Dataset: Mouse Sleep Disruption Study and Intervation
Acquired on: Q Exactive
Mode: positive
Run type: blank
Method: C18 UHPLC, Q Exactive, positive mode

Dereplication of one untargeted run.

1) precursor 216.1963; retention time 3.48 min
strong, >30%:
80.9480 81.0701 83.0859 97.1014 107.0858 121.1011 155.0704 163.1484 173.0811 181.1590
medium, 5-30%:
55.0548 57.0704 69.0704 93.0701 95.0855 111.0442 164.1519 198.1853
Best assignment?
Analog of 12-Hydroxy lauric acid (O=C(O)CCCCCCCCCCCO); mass difference -0.9840, +HN -O. Ion C12H26NO2+, neutral C12H25NO2. The scaffold is a hypothesis.
Fragment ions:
  55.0548 = C4H7+
  57.0704 = C4H9+
  69.0704 = C5H9+
  81.0701 = C6H9+
  83.0859 = C6H11+
  93.0701 = C7H9+
  95.0855 = C7H11+
  97.1014 = C7H13+
  107.0858 = C8H11+
  121.1011 = C9H13+ loss of C3H13NO2
  163.1484 = C12H19+ loss of 2 H2O + NH3
  181.1590 = C12H21O+ loss of H2O + NH3
  198.1853 = C12H24NO+ loss of H2O

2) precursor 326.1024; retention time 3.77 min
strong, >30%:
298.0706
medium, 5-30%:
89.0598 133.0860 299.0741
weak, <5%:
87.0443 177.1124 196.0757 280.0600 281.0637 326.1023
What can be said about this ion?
Level 4: C18H16NO5+.
Fragment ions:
  298.0706 = C16H12NO5+ loss of C2H4
  326.1023 = C18H16NO5+ (precursor)

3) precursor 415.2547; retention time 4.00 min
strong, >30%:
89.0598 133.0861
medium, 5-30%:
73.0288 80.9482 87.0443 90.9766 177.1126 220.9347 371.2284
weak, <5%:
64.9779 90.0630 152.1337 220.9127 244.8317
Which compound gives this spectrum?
[M+H]+ of C18H38O10: Nonaethylene glycol, OCCOCCOCCOCCOCCOCCOCCOCCOCCO, or an isomer much like it. Likely class: Organooxygen compounds. Confidence 0.92.
Ranked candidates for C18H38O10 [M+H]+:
  Nonaethylene glycol, OCCOCCOCCOCCOCCOCCOCCOCCOCCO 0.46
  other 0.54
Fragment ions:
  73.0288 = C3H5O2+
  87.0443 = C4H7O2+
  89.0598 = C4H9O2+
  133.0861 = C6H13O3+
  177.1126 = C8H17O4+
  371.2284 = C16H35O9+ loss of C2H4O
